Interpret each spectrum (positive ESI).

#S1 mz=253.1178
strong (>30%): 107.0489 [C7H7O+] 130.0496 [C5H8NO3+]
medium (5-30%): 84.0443 [C4H6NO+] 147.0760 [C5H11N2O3+] 253.1177 [C12H17N2O4+ (precursor)]
Call: Composition C12H17N2O4+; not identified further. Likely class: Carboxylic acids and derivatives. RT = 0.5 min

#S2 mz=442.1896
strong (>30%): 131.0700 [C6H11O3+]
medium (5-30%): 85.0283 [C4H5O2+] 97.0282 [C5H5O2+] 113.0594 [C6H9O2+] 115.0386 [C5H7O3+] 127.0387 [C6H7O3+] 145.0492 [C6H9O4+] 293.1221 [C12H21O8+]
Call: Likely formula C17H28O12 ([M+NH4]+, ion C17H32NO12+). RT = 0.5 min

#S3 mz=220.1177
strong (>30%): 90.0548 [C3H8NO2+] 202.1068 [C9H16NO4+ (H2O lost)] 220.1176 [C9H18NO5+ (precursor)]
medium (5-30%): 85.0647 [C5H9O+] 98.0234 [C4H4NO2+] 103.0751 [C5H11O2+ (*C(O)C(C)(C)CO)] 116.0339 [C4H6NO3+ (*C(=O)NCCC(=O)O)] 124.0754 [C7H10NO+ (C2H8O4 lost)] 142.0860 [C7H12NO2+ (C2H6O3 lost)] 184.0964 [C9H14NO3+ (2 H2O lost)]
weak (<5%): 95.0489 [C6H7O+] 174.1120 [C8H16NO3+ (CH2O2 lost)]
Call: C9H17NO5, seen as [M+H]+. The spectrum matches pantothenic acid, CC(C)(CO)C(O)C(=O)NCCC(=O)O (MSI level 2). A positional isomer or stereoisomer could give the same spectrum. RT = 0.6 min

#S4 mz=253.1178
strong (>30%): 107.0489 [C7H7O+] 130.0496 [C5H8NO3+]
medium (5-30%): 84.0444 [C4H6NO+] 124.0755 [C7H10NO+] 147.0760 [C5H11N2O3+] 253.1185 [C12H17N2O4+ (precursor)]
Call: Likely formula C12H16N2O4 ([M+H]+, ion C12H17N2O4+). Likely class: Carboxylic acids and derivatives. RT = 0.9 min.
Ranked candidates for C12H16N2O4 [M+H]+: 0.42 NC(CCC(=O)NCc1ccc(O)cc1)C(=O)O; 0.07 NC(CCC(=O)NCc1ccccc1O)C(=O)O; 0.51 other

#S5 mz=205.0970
strong (>30%): 146.0597 [C9H8NO+ (C2H5NO lost)] 188.0702 [C11H10NO2+ (NH3 lost)]
medium (5-30%): 118.0648 [C8H8N+ (C3H5NO2 lost)] 144.0806 [C10H10N+ (CH3NO2 lost)] 159.0914 [C10H11N2+ (CH2O2 lost)]
weak (<5%): 132.0805 [C9H10N+ (C2H3NO2 lost)] 170.0597 [C11H8NO+ (H2O + NH3 lost)]
Call: Tryptophan, C11H12N2O2, [M+H]+, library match (level 2). SMILES NC(Cc1c[nH]c2ccccc12)C(=O)O The spectrum does not separate it from O=C(O)CNCc1c[nH]c2ccccc12. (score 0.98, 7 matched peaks). RT = 1.1 min

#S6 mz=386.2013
strong (>30%): 85.0284 [C4H5O2+] 97.0281 [C5H5O2+] 115.0387 [C5H7O3+] 127.0386 [C6H7O3+] 133.0493 [C5H9O4+] 145.0492 [C6H9O4+]
medium (5-30%): 109.0281 [C6H5O2+] 163.0599 [C6H11O5+] 223.0592 241.0701 259.0815 295.1020
weak (<5%): 103.0388 [C4H7O3+]
Call: Likely formula C15H28O10 ([M+NH4]+, ion C15H32NO10+). RT = 1.1 min.
Ranked candidates for C15H28O10 [M+NH4]+: 0.07 CCCCOC1OC(COC2OCC(O)C(O)C2O)C(O)C(O)C1O (in silico); 0.05 CCC(C)OC1OC(COC2OCC(O)C(O)C2O)C(O)C(O)C1O (in silico); 0.04 CC(C)COC1OC(COC2OCC(O)C(O)C2O)C(O)C(O)C1O (in silico); 0.84 other

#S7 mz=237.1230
strong (>30%): 91.0540 [C7H7+] 108.0805 [C7H10N+] 220.0965 [C12H14NO3+ (NH3 lost)]
medium (5-30%): 84.0443 [C4H6NO+] 130.0496 [C5H8NO3+] 191.1174 [C11H15N2O+ (CH2O2 lost)] 237.1229 [C12H17N2O3+ (precursor)]
Call: Composition C12H17N2O3+; not identified further. Likely class: Carboxylic acids and derivatives. RT = 1.1 min

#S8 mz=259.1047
strong (>30%): 152.0316 [C5H7NNaO3+] 214.0834 [C11H13NNaO2+ (CH3NO lost)] 241.0943 [C12H14N2NaO2+ (H2O lost)] 259.1047 [C12H16N2NaO3+ (precursor)]
medium (5-30%): 242.0781 [C12H13NNaO3+ (NH3 lost)]
Call: Likely formula C12H16N2O3 ([M+Na]+, ion C12H16N2NaO3+). Likely class: Carboxylic acids and derivatives. RT = 1.1 min.
Ranked candidates for C12H16N2O3 [M+Na]+: 0.13 2-amino-5-(benzylamino)-5-oxopentanoic acid, NC(CCC(=O)NCc1ccccc1)C(=O)O (in silico); 0.12 2-amino-5-(4-methylanilino)-5-oxopentanoic acid, Cc1ccc(NC(=O)CCC(N)C(=O)O)cc1; 0.75 other

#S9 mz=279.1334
strong (>30%): 133.0645 [C9H9O+]
medium (5-30%): 84.0444 [C4H6NO+] 105.0697 [C8H9+] 130.0497 [C5H8NO3+] 147.0761 [C5H11N2O3+] 149.0741
Call: Composition C14H19N2O4+; not identified further. Likely class: Carboxylic acids and derivatives. RT = 1.4 min

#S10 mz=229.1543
strong (>30%): 84.0444 [C4H6NO+] 100.1119 [C6H14N+] 130.0497 [C5H8NO3+ (C6H13N lost)] 212.1279 [C11H18NO3+ (NH3 lost)] 229.1543 [C11H21N2O3+ (precursor)]
medium (5-30%): 83.0856 [C6H11+] 183.1489 [C10H19N2O+ (CH2O2 lost)]
Call: Likely formula C11H20N2O3 ([M+H]+, ion C11H21N2O3+). RT = 1.5 min.
Ranked candidates for C11H20N2O3 [M+H]+: 0.49 2-amino-5-(cyclohexylamino)-5-oxopentanoic acid, NC(CCC(=O)NC1CCCCC1)C(=O)O; 0.51 other

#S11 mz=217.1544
strong (>30%): 84.0444 [C4H6NO+] 88.1120 [C5H14N+] 200.1277 [C10H18NO3+ (NH3 lost)]
medium (5-30%): 130.0496 [C5H8NO3+ (C5H13N lost)] 171.1489 [C9H19N2O+ (CH2O2 lost)] 217.1544 [C10H21N2O3+ (precursor)]
Call: Composition C10H21N2O3+; not identified further. RT = 1.5 min

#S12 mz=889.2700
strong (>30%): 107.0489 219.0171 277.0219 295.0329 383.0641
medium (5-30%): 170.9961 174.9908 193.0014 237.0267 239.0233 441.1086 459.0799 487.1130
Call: No annotation. RT = 1.5 min

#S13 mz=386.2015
strong (>30%): 85.0284 [C4H5O2+] 97.0283 [C5H5O2+] 115.0388 [C5H7O3+] 127.0387 [C6H7O3+] 133.0493 [C5H9O4+] 145.0493 [C6H9O4+]
medium (5-30%): 91.0389 [C3H7O3+] 109.0282 [C6H5O2+] 163.0598 [C6H11O5+] 241.0700 259.0805
weak (<5%): 99.0439 [C5H7O2+] 223.0597
Call: Likely formula C15H28O10 ([M+NH4]+, ion C15H32NO10+). RT = 1.6 min.
Ranked candidates for C15H28O10 [M+NH4]+: 0.07 CCCCOC1OC(COC2OCC(O)C(O)C2O)C(O)C(O)C1O (in silico); 0.05 CCC(C)OC1OC(COC2OCC(O)C(O)C2O)C(O)C(O)C1O (in silico); 0.04 CC(C)COC1OC(COC2OCC(O)C(O)C2O)C(O)C(O)C1O (in silico); 0.84 other

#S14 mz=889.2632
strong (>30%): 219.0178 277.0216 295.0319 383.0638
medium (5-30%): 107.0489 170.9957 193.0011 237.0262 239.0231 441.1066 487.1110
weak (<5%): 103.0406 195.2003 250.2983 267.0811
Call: No annotation. RT = 1.6 min

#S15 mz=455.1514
strong (>30%): 137.0594 [C8H9O2+] 157.0469 [C5H10NaO4+] 159.0414 [C8H8NaO2+] 455.1509 [C19H28NaO11+ (precursor)]
medium (5-30%): 185.0417 [C6H10NaO5+] 319.0990 [C11H20NaO9+] 339.1052 [C14H20NaO8+]
Call: Likely formula C19H28O11 ([M+Na]+, ion C19H28NaO11+). RT = 1.7 min

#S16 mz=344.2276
strong (>30%): 89.0596 [C4H9O2+ (*CCOCCO)] 133.0856 [C6H13O3+ (*CCOCCOCCO)]
medium (5-30%): 147.0438 [C9H7O2+] 177.1118 [C8H17O4+ (*CCOCCOCCOCCO)] 327.2007 [C14H31O8+ (NH3 lost)]
weak (<5%): 116.0702 239.1482 [C10H23O6+ (*OCCOCCOCCOCCOCCO)]
Call: [M+NH4]+ of C14H30O8: heptaethylene glycol, OCCOCCOCCOCCOCCOCCOCCO. RT = 1.7 min.
Ranked candidates for C14H30O8 [M+NH4]+: 0.96 heptaethylene glycol, OCCOCCOCCOCCOCCOCCOCCO; 0.04 other

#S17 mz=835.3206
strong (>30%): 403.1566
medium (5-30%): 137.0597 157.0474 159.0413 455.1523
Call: No confident match or formula. RT = 1.8 min

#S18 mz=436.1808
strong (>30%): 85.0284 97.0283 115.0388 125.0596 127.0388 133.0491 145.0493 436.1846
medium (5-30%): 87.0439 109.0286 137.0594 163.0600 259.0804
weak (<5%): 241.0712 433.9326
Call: Unknown. RT = 1.8 min

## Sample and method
Species: Cucumis melo
Mass spectrometer: Q Exactive
Time: 5 days
Treatment: Bacillus velezensis FZB42
Material: root, start section
Genotype: FZB42 bmyA mutant
Title: bacterized roots
